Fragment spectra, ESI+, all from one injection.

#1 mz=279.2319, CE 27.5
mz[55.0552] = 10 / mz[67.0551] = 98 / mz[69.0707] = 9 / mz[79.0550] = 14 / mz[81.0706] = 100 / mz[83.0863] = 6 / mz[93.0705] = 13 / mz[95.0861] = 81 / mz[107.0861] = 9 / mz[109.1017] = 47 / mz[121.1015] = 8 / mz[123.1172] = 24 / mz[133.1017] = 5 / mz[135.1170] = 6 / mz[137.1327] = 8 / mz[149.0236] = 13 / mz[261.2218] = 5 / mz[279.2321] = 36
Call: Composition C18H31O2+; not identified further. Likely class: Fatty Acyls. Confidence 1.00.
Peak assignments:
- 279.2321: C18H31O2+ (precursor)
- 261.2218: C18H29O+
- 137.1327: C10H17+
- 135.1170: C10H15+
- 133.1017: C10H13+
- 123.1172: C9H15+
- 121.1015: C9H13+
- 109.1017: C8H13+
- 107.0861: C8H11+
- 95.0861: C7H11+
- 93.0705: C7H9+
- 83.0863: C6H11+
- 81.0706: C6H9+
- 79.0550: C6H7+
- 69.0707: C5H9+
- 67.0551: C5H7+
- 55.0552: C4H7+

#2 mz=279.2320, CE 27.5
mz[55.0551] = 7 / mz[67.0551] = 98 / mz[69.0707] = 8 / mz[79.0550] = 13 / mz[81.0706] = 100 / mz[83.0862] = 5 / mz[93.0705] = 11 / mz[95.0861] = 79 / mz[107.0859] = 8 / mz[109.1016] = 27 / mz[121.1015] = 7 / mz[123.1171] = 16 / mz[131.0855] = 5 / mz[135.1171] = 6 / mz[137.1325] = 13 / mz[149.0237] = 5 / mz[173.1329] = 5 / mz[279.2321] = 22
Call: Composition C18H31O2+; not identified further. Likely class: Fatty Acyls. Confidence 1.00.
Peak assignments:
- 279.2321: C18H31O2+ (precursor)
- 137.1325: C10H17+
- 135.1171: C10H15+
- 131.0855: C10H11+
- 123.1171: C9H15+
- 121.1015: C9H13+
- 109.1016: C8H13+
- 107.0859: C8H11+
- 95.0861: C7H11+
- 93.0705: C7H9+
- 83.0862: C6H11+
- 81.0706: C6H9+
- 79.0550: C6H7+
- 69.0707: C5H9+
- 67.0551: C5H7+
- 55.0551: C4H7+

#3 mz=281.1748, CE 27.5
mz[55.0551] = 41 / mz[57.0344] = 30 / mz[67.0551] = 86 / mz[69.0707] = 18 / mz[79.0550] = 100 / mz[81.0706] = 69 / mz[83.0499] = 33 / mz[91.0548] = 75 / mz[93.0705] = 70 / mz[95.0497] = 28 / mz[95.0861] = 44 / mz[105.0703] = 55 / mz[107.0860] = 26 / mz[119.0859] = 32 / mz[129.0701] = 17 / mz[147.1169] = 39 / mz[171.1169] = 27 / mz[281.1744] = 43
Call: Composition C16H25O4+; not identified further. Confidence 1.00.
Peak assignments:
- 281.1744: C16H25O4+ (precursor)
- 171.1169: C13H15+
- 147.1169: C11H15+
- 129.0701: C10H9+
- 119.0859: C9H11+
- 107.0860: C8H11+
- 105.0703: C8H9+
- 95.0861: C7H11+
- 95.0497: C6H7O+
- 93.0705: C7H9+
- 91.0548: C7H7+
- 83.0499: C5H7O+
- 81.0706: C6H9+
- 79.0550: C6H7+
- 69.0707: C5H9+
- 67.0551: C5H7+
- 57.0344: C3H5O+
- 55.0551: C4H7+

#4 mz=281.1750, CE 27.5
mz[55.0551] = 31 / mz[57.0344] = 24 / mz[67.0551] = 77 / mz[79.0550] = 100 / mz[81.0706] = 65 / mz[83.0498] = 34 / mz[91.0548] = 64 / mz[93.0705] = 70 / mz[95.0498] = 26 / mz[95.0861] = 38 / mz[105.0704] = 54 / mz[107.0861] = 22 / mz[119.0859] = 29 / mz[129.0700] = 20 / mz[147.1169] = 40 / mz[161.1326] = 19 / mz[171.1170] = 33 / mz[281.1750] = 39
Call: Composition C16H25O4+; not identified further. Confidence 1.00.
Peak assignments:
- 281.1750: C16H25O4+ (precursor)
- 171.1170: C13H15+
- 161.1326: C12H17+
- 147.1169: C11H15+
- 129.0700: C10H9+
- 119.0859: C9H11+
- 107.0861: C8H11+
- 105.0704: C8H9+
- 95.0861: C7H11+
- 95.0498: C6H7O+
- 93.0705: C7H9+
- 91.0548: C7H7+
- 83.0498: C5H7O+
- 81.0706: C6H9+
- 79.0550: C6H7+
- 67.0551: C5H7+
- 57.0344: C3H5O+
- 55.0551: C4H7+

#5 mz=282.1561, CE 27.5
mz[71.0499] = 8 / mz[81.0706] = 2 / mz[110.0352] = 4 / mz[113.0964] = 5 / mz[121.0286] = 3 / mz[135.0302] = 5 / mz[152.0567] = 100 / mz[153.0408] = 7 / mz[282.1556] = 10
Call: Level 3: related to the [M+H]+ ion of Omaciclovir, Nc1nc(=O)c2ncn(CC(CO)CCO)c2[nH]1, with +C2H4 (+28.0313 Da). Formula C12H19N5O3, [M+H]+. The link is tentative. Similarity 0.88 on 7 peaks.
Peak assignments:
- 282.1556: C12H20N5O3+ (precursor)
- 153.0408: C5H5N4O2+
- 152.0567: C5H6N5O+
- 135.0302: C5H3N4O+
- 113.0964: C7H13O+
- 110.0352: C4H4N3O+
- 71.0499: C4H7O+

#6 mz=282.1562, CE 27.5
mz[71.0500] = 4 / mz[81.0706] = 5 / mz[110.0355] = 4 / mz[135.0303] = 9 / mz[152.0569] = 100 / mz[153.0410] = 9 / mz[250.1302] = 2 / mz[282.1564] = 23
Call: C12H20N5O3+; most likely C12H19N5O3 as [M+H]+. No structure assigned. Likely class: Imidazopyrimidines. Confidence 0.99.
Peak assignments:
- 282.1564: C12H20N5O3+ (precursor)
- 153.0410: C5H5N4O2+
- 152.0569: C5H6N5O+
- 135.0303: C5H3N4O+
- 81.0706: C6H9+

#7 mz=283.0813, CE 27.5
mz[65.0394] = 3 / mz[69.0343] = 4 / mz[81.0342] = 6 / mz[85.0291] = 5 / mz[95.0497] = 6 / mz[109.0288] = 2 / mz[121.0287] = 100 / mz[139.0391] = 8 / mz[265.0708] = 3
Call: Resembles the [M+H-H2O]+ spectrum of Glucopyranose, 1-O-[(2E)-3-(2-hydroxyphenyl)-1-oxo-2-propen-1-yl]- (O=C(C=Cc1ccccc1O)OC1OC(CO)C(O)C(O)C1O, m/z 309.0969); the precursor differs by -C2H2. Ion formula C13H15O7+. Treat the relationship as a lead only. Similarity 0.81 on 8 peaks.
Peak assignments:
- 265.0708: C13H13O6+
- 139.0391: C7H7O3+
- 121.0287: C7H5O2+
- 109.0288: C6H5O2+
- 85.0291: C4H5O2+
- 81.0342: C5H5O+
- 69.0343: C4H5O+
- 65.0394: C5H5+

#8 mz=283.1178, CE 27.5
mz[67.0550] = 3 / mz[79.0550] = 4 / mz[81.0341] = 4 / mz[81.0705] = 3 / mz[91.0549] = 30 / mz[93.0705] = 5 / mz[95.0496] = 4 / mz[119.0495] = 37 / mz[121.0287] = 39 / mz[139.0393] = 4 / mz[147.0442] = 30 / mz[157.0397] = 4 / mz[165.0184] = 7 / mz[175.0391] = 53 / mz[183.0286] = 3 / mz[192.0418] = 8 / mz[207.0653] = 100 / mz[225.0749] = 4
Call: C14H19O6+; most likely C14H18O6 as [M+H]+. No structure assigned. Likely class: Cinnamic acids and derivatives. Confidence 1.00.
Possible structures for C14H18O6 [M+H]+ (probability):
- COc1cc(C=CC(=O)OCCCO)cc(OC)c1O (in silico) (18%)
- other (82%)
Peak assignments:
- 207.0653: C11H11O4+
- 165.0184: C8H5O4+
- 147.0442: C9H7O2+
- 121.0287: C7H5O2+
- 119.0495: C8H7O+
- 93.0705: C7H9+
- 91.0549: C7H7+
- 81.0341: C5H5O+
- 79.0550: C6H7+

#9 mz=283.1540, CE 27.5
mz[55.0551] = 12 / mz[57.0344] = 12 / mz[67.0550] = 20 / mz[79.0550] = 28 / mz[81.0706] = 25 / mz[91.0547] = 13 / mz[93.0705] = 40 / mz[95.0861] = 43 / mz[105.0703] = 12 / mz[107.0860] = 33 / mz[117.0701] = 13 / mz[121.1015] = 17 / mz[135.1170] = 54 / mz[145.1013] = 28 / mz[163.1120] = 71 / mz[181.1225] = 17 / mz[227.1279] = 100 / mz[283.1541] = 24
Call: C15H23O5+; most likely C15H22O5 as [M+H]+. No structure assigned. Confidence 0.81.
Peak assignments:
- 283.1541: C15H23O5+ (precursor)
- 227.1279: C12H19O4+
- 181.1225: C11H17O2+
- 163.1120: C11H15O+
- 145.1013: C11H13+
- 135.1170: C10H15+
- 121.1015: C9H13+
- 117.0701: C9H9+
- 107.0860: C8H11+
- 105.0703: C8H9+
- 95.0861: C7H11+
- 93.0705: C7H9+
- 91.0547: C7H7+
- 81.0706: C6H9+
- 79.0550: C6H7+
- 67.0550: C5H7+
- 57.0344: C3H5O+
- 55.0551: C4H7+

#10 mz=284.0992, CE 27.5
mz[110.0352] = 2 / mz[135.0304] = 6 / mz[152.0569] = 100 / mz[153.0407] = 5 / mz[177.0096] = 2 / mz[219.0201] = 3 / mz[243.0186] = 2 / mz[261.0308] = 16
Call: C10H14N5O5+; most likely C10H13N5O5 as [M+H]+. No structure assigned. Likely class: Purine nucleosides. Confidence 0.98.
Possible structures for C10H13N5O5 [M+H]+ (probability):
- Guanosine, Nc1nc2c(ncn2C2OC(CO)C(O)C2O)c(=O)[nH]1 (42%)
- other (58%)
Peak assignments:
- 153.0407: C5H5N4O2+
- 152.0569: C5H6N5O+
- 135.0304: C5H3N4O+

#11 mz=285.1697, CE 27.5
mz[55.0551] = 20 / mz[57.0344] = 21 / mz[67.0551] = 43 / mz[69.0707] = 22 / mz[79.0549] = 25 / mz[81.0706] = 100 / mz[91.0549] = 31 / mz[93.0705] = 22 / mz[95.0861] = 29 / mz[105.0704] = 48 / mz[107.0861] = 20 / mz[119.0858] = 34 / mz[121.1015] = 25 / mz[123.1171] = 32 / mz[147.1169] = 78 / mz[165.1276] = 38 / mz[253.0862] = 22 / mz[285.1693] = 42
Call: Composition C15H25O5+; not identified further. Confidence 0.99.
Peak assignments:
- 285.1693: C15H25O5+ (precursor)
- 165.1276: C11H17O+
- 147.1169: C11H15+
- 123.1171: C9H15+
- 121.1015: C9H13+
- 119.0858: C9H11+
- 107.0861: C8H11+
- 105.0704: C8H9+
- 95.0861: C7H11+
- 93.0705: C7H9+
- 91.0549: C7H7+
- 81.0706: C6H9+
- 79.0549: C6H7+
- 69.0707: C5H9+
- 67.0551: C5H7+
- 57.0344: C3H5O+
- 55.0551: C4H7+

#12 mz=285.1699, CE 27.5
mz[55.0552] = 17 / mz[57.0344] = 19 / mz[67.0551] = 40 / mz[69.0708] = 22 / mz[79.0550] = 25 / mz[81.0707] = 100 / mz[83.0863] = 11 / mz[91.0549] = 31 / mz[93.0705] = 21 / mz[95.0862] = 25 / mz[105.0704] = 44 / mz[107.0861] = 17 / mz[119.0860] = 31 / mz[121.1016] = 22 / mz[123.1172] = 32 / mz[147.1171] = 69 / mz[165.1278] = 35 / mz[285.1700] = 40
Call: Composition C15H25O5+; not identified further. Confidence 0.99.
Peak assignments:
- 285.1700: C15H25O5+ (precursor)
- 165.1278: C11H17O+
- 147.1171: C11H15+
- 123.1172: C9H15+
- 121.1016: C9H13+
- 119.0860: C9H11+
- 107.0861: C8H11+
- 105.0704: C8H9+
- 95.0862: C7H11+
- 93.0705: C7H9+
- 91.0549: C7H7+
- 83.0863: C6H11+
- 81.0707: C6H9+
- 79.0550: C6H7+
- 69.0708: C5H9+
- 67.0551: C5H7+
- 57.0344: C3H5O+
- 55.0552: C4H7+

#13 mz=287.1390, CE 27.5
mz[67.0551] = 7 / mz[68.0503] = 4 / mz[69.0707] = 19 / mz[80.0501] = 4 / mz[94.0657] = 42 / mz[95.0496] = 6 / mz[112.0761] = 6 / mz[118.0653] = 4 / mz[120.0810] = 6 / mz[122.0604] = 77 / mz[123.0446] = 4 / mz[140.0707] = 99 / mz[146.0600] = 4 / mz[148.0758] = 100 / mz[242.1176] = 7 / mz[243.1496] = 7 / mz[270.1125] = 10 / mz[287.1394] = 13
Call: C16H19N2O3+; most likely C16H18N2O3 as [M+H]+. No structure assigned. Confidence 0.74.
Peak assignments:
- 287.1394: C16H19N2O3+ (precursor)
- 270.1125: C16H16NO3+
- 243.1496: C15H19N2O+
- 242.1176: C15H16NO2+
- 148.0758: C9H10NO+
- 146.0600: C9H8NO+
- 140.0707: C7H10NO2+
- 122.0604: C7H8NO+
- 120.0810: C8H10N+
- 118.0653: C8H8N+
- 112.0761: C6H10NO+
- 95.0496: C6H7O+
- 94.0657: C6H8N+
- 69.0707: C5H9+
- 67.0551: C5H7+

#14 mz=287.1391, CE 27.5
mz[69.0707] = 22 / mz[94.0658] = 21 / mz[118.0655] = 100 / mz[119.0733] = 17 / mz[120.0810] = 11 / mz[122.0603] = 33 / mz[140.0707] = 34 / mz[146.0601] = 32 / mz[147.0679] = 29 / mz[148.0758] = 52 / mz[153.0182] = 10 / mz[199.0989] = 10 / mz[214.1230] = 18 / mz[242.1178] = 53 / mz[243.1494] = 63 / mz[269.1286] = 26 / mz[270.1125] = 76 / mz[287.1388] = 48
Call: Composition C16H19N2O3+; not identified further. Confidence 0.99.
Peak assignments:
- 287.1388: C16H19N2O3+ (precursor)
- 270.1125: C16H16NO3+
- 269.1286: C16H17N2O2+
- 243.1494: C15H19N2O+
- 242.1178: C15H16NO2+
- 214.1230: C14H16NO+
- 148.0758: C9H10NO+
- 147.0679: C9H9NO+•
- 146.0601: C9H8NO+
- 140.0707: C7H10NO2+
- 122.0603: C7H8NO+
- 120.0810: C8H10N+
- 119.0733: C8H9N+•
- 118.0655: C8H8N+
- 94.0658: C6H8N+
- 69.0707: C5H9+

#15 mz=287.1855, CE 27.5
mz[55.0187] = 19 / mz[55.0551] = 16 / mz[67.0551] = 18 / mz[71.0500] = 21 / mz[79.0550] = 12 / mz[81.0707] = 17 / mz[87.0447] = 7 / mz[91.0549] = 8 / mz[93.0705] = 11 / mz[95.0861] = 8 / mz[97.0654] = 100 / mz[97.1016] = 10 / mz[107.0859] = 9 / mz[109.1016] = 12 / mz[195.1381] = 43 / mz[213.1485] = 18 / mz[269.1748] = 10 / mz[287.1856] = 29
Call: Composition C15H27O5+; not identified further. Confidence 0.98.
Peak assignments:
- 287.1856: C15H27O5+ (precursor)
- 269.1748: C15H25O4+
- 213.1485: C12H21O3+
- 195.1381: C12H19O2+
- 109.1016: C8H13+
- 107.0859: C8H11+
- 97.1016: C7H13+
- 97.0654: C6H9O+
- 95.0861: C7H11+
- 93.0705: C7H9+
- 91.0549: C7H7+
- 87.0447: C4H7O2+
- 81.0707: C6H9+
- 79.0550: C6H7+
- 71.0500: C4H7O+
- 67.0551: C5H7+
- 55.0551: C4H7+
- 55.0187: C3H3O+

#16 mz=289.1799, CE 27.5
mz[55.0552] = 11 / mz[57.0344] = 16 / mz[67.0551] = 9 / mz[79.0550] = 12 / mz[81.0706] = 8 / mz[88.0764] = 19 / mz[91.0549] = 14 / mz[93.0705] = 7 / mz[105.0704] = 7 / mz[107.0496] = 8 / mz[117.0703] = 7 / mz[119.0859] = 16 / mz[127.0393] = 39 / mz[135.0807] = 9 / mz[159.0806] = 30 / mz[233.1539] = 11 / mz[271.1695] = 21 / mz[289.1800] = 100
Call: Composition C18H25O3+; not identified further. Confidence 1.00.
Peak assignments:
- 289.1800: C18H25O3+ (precursor)
- 271.1695: C18H23O2+
- 233.1539: C15H21O2+
- 159.0806: C11H11O+
- 135.0807: C9H11O+
- 127.0393: C6H7O3+
- 119.0859: C9H11+
- 117.0703: C9H9+
- 107.0496: C7H7O+
- 105.0704: C8H9+
- 93.0705: C7H9+
- 91.0549: C7H7+
- 81.0706: C6H9+
- 79.0550: C6H7+
- 67.0551: C5H7+
- 57.0344: C3H5O+
- 55.0552: C4H7+

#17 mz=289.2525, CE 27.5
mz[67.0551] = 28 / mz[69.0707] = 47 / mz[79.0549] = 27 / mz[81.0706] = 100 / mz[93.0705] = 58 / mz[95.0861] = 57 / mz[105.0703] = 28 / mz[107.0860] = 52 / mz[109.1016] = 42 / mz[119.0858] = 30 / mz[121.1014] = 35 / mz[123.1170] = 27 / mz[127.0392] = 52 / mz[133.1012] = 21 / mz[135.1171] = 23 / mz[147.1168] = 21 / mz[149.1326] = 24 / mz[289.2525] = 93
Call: Composition C20H33O+; not identified further. Confidence 1.00.
Peak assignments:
- 289.2525: C20H33O+ (precursor)
- 149.1326: C11H17+
- 147.1168: C11H15+
- 135.1171: C10H15+
- 133.1012: C10H13+
- 123.1170: C9H15+
- 121.1014: C9H13+
- 119.0858: C9H11+
- 109.1016: C8H13+
- 107.0860: C8H11+
- 105.0703: C8H9+
- 95.0861: C7H11+
- 93.0705: C7H9+
- 81.0706: C6H9+
- 79.0549: C6H7+
- 69.0707: C5H9+
- 67.0551: C5H7+

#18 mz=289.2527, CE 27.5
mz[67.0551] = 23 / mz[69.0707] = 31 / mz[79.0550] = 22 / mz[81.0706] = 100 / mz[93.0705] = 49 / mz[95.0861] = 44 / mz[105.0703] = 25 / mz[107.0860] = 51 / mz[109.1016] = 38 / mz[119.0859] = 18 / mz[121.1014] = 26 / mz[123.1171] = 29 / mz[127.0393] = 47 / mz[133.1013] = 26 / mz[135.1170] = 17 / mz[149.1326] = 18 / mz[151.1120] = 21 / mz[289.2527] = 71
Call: Composition C20H33O+; not identified further. Confidence 1.00.
Peak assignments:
- 289.2527: C20H33O+ (precursor)
- 151.1120: C10H15O+
- 149.1326: C11H17+
- 135.1170: C10H15+
- 133.1013: C10H13+
- 123.1171: C9H15+
- 121.1014: C9H13+
- 119.0859: C9H11+
- 109.1016: C8H13+
- 107.0860: C8H11+
- 105.0703: C8H9+
- 95.0861: C7H11+
- 93.0705: C7H9+
- 81.0706: C6H9+
- 79.0550: C6H7+
- 69.0707: C5H9+
- 67.0551: C5H7+

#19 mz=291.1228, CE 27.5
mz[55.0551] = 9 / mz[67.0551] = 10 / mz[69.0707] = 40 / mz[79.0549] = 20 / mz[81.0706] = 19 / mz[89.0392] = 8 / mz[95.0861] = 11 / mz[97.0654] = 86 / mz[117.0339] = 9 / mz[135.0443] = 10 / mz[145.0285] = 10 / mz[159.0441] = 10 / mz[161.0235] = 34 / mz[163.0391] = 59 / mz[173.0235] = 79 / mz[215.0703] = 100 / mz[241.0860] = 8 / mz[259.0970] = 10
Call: Composition C16H19O5+; not identified further. Confidence 0.97.
Peak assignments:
- 259.0970: C15H15O4+
- 241.0860: C15H13O3+
- 215.0703: C13H11O3+
- 163.0391: C9H7O3+
- 161.0235: C9H5O3+
- 159.0441: C10H7O2+
- 145.0285: C9H5O2+
- 135.0443: C8H7O2+
- 117.0339: C8H5O+
- 97.0654: C6H9O+
- 95.0861: C7H11+
- 89.0392: C7H5+
- 81.0706: C6H9+
- 79.0549: C6H7+
- 69.0707: C5H9+
- 67.0551: C5H7+
- 55.0551: C4H7+

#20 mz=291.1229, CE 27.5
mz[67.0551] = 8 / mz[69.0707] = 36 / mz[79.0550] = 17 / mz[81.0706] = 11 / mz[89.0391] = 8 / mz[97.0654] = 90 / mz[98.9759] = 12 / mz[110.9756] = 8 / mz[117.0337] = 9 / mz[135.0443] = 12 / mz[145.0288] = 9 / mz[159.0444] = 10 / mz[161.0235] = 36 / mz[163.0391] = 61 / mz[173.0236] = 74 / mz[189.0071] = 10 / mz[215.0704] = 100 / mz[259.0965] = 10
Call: Composition C16H19O5+; not identified further. Confidence 0.97.
Peak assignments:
- 259.0965: C15H15O4+
- 215.0704: C13H11O3+
- 163.0391: C9H7O3+
- 161.0235: C9H5O3+
- 159.0444: C10H7O2+
- 145.0288: C9H5O2+
- 135.0443: C8H7O2+
- 117.0337: C8H5O+
- 97.0654: C6H9O+
- 89.0391: C7H5+
- 81.0706: C6H9+
- 79.0550: C6H7+
- 69.0707: C5H9+
- 67.0551: C5H7+

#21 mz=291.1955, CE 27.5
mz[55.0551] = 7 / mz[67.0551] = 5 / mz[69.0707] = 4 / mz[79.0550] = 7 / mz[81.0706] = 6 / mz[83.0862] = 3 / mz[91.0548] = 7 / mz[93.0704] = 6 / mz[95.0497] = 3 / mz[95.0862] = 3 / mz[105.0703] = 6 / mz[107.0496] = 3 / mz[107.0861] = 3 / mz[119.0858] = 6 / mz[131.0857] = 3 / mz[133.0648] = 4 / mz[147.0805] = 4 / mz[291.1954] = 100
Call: Composition C18H27O3+; not identified further. Confidence 1.00.
Peak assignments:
- 291.1954: C18H27O3+ (precursor)
- 147.0805: C10H11O+
- 133.0648: C9H9O+
- 131.0857: C10H11+
- 119.0858: C9H11+
- 107.0861: C8H11+
- 107.0496: C7H7O+
- 105.0703: C8H9+
- 95.0862: C7H11+
- 95.0497: C6H7O+
- 93.0704: C7H9+
- 91.0548: C7H7+
- 83.0862: C6H11+
- 81.0706: C6H9+
- 79.0550: C6H7+
- 69.0707: C5H9+
- 67.0551: C5H7+
- 55.0551: C4H7+

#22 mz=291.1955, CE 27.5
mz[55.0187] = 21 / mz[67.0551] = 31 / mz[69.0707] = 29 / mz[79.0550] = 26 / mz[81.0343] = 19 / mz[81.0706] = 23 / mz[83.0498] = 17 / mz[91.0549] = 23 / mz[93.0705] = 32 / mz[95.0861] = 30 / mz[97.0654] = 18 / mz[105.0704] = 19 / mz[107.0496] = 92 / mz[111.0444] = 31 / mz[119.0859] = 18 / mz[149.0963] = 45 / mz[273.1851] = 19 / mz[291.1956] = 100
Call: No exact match. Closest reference: FA 18:4 ([M+H]+ 277.2162), shifted by +13.9793 (+O -H2). Likely C18H26O3, observed as [M+H]+. Most simply CH2 oxidized to a carbonyl, position undetermined. The scaffold is a hypothesis.
Peak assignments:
- 291.1956: C18H27O3+ (precursor)
- 273.1851: C18H25O2+
- 149.0963: C10H13O+
- 119.0859: C9H11+
- 111.0444: C6H7O2+
- 107.0496: C7H7O+
- 105.0704: C8H9+
- 97.0654: C6H9O+
- 95.0861: C7H11+
- 93.0705: C7H9+
- 91.0549: C7H7+
- 83.0498: C5H7O+
- 81.0706: C6H9+
- 81.0343: C5H5O+
- 79.0550: C6H7+
- 69.0707: C5H9+
- 67.0551: C5H7+

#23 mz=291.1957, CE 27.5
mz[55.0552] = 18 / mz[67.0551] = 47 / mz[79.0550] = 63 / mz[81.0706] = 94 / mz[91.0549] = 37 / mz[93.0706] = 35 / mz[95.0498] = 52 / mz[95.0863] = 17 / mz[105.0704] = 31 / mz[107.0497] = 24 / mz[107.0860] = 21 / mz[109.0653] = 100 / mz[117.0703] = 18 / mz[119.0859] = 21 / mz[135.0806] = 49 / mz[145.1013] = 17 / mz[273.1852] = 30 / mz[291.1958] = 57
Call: Composition C18H27O3+; not identified further. Confidence 1.00.
Peak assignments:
- 291.1958: C18H27O3+ (precursor)
- 273.1852: C18H25O2+
- 145.1013: C11H13+
- 135.0806: C9H11O+
- 119.0859: C9H11+
- 117.0703: C9H9+
- 109.0653: C7H9O+
- 107.0860: C8H11+
- 107.0497: C7H7O+
- 105.0704: C8H9+
- 95.0863: C7H11+
- 95.0498: C6H7O+
- 93.0706: C7H9+
- 91.0549: C7H7+
- 81.0706: C6H9+
- 79.0550: C6H7+
- 67.0551: C5H7+
- 55.0552: C4H7+

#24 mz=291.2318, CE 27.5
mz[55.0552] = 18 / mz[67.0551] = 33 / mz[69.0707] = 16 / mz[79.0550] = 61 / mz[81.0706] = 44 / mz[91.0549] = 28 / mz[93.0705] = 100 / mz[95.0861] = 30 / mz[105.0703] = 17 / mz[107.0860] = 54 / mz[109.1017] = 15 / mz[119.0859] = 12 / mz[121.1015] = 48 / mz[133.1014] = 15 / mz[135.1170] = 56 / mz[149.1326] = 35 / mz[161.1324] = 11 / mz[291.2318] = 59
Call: Composition C19H31O2+; not identified further. Likely class: Fatty Acyls. Confidence 1.00.
Peak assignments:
- 291.2318: C19H31O2+ (precursor)
- 161.1324: C12H17+
- 149.1326: C11H17+
- 135.1170: C10H15+
- 133.1014: C10H13+
- 121.1015: C9H13+
- 119.0859: C9H11+
- 109.1017: C8H13+
- 107.0860: C8H11+
- 105.0703: C8H9+
- 95.0861: C7H11+
- 93.0705: C7H9+
- 91.0549: C7H7+
- 81.0706: C6H9+
- 79.0550: C6H7+
- 69.0707: C5H9+
- 67.0551: C5H7+
- 55.0552: C4H7+

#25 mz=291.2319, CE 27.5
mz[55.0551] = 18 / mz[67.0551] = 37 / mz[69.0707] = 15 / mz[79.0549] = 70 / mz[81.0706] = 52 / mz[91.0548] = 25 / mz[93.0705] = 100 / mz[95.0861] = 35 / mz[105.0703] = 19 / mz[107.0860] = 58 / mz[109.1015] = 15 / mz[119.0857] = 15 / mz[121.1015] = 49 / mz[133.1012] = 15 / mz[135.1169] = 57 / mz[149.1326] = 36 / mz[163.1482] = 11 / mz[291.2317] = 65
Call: Composition C19H31O2+; not identified further. Likely class: Fatty Acyls. Confidence 1.00.
Peak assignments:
- 291.2317: C19H31O2+ (precursor)
- 163.1482: C12H19+
- 149.1326: C11H17+
- 135.1169: C10H15+
- 133.1012: C10H13+
- 121.1015: C9H13+
- 119.0857: C9H11+
- 109.1015: C8H13+
- 107.0860: C8H11+
- 105.0703: C8H9+
- 95.0861: C7H11+
- 93.0705: C7H9+
- 91.0548: C7H7+
- 81.0706: C6H9+
- 79.0549: C6H7+
- 69.0707: C5H9+
- 67.0551: C5H7+
- 55.0551: C4H7+

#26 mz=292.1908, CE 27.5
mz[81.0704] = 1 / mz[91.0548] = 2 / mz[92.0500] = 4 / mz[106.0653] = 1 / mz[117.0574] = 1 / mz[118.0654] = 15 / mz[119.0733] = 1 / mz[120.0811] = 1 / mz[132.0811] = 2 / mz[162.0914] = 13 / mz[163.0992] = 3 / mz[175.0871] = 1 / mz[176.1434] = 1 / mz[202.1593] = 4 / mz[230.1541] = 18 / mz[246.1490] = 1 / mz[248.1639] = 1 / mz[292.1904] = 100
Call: C17H26NO3+; most likely C17H25NO3 as [M+H]+. No structure assigned. Confidence 0.75.
Peak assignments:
- 292.1904: C17H26NO3+ (precursor)
- 246.1490: C15H20NO2+
- 230.1541: C15H20NO+
- 202.1593: C14H20N+
- 176.1434: C12H18N+
- 163.0992: C10H13NO+•
- 162.0914: C10H12NO+
- 132.0811: C9H10N+
- 120.0811: C8H10N+
- 118.0654: C8H8N+
- 106.0653: C7H8N+
- 92.0500: C6H6N+
- 91.0548: C7H7+
- 81.0704: C6H9+

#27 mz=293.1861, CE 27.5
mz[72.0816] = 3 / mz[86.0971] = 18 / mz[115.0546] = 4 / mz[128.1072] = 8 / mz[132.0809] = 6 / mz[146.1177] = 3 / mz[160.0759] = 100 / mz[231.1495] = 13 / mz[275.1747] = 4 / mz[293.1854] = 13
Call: C16H25N2O3+; most likely C16H24N2O3 as [M+H]+. No structure assigned. Likely class: Indoles and derivatives. Confidence 0.99.
Peak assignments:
- 293.1854: C16H25N2O3+ (precursor)
- 231.1495: C14H19N2O+
- 160.0759: C10H10NO+
- 132.0809: C9H10N+
- 128.1072: C7H14NO+
- 115.0546: C9H7+
- 86.0971: C5H12N+

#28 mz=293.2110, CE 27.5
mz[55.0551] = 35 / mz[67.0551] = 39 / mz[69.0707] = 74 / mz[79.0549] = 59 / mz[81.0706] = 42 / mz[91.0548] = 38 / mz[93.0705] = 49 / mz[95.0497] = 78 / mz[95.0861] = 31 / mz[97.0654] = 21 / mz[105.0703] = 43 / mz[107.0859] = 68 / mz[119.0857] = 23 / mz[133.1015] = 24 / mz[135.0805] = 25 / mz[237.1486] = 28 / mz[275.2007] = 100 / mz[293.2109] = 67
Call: Composition C18H29O3+; not identified further. Likely class: Fatty Acyls. Confidence 1.00.
Peak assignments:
- 293.2109: C18H29O3+ (precursor)
- 275.2007: C18H27O2+
- 237.1486: C14H21O3+
- 135.0805: C9H11O+
- 133.1015: C10H13+
- 119.0857: C9H11+
- 107.0859: C8H11+
- 105.0703: C8H9+
- 97.0654: C6H9O+
- 95.0861: C7H11+
- 95.0497: C6H7O+
- 93.0705: C7H9+
- 91.0548: C7H7+
- 81.0706: C6H9+
- 79.0549: C6H7+
- 69.0707: C5H9+
- 67.0551: C5H7+
- 55.0551: C4H7+

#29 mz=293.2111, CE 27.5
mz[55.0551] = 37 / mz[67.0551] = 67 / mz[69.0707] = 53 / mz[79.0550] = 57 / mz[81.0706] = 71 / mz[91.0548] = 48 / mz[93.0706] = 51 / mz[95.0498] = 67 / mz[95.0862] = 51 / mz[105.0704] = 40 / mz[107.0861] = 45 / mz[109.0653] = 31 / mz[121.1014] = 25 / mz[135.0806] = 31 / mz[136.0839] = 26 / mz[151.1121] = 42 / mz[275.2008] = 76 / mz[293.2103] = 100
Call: Composition C18H29O3+; not identified further. Confidence 1.00.
Peak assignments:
- 293.2103: C18H29O3+ (precursor)
- 275.2008: C18H27O2+
- 151.1121: C10H15O+
- 135.0806: C9H11O+
- 121.1014: C9H13+
- 109.0653: C7H9O+
- 107.0861: C8H11+
- 105.0704: C8H9+
- 95.0862: C7H11+
- 95.0498: C6H7O+
- 93.0706: C7H9+
- 91.0548: C7H7+
- 81.0706: C6H9+
- 79.0550: C6H7+
- 69.0707: C5H9+
- 67.0551: C5H7+
- 55.0551: C4H7+

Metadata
Species named by the depositors: Phyllostachys edulis
Instrument: Q Exactive
Title: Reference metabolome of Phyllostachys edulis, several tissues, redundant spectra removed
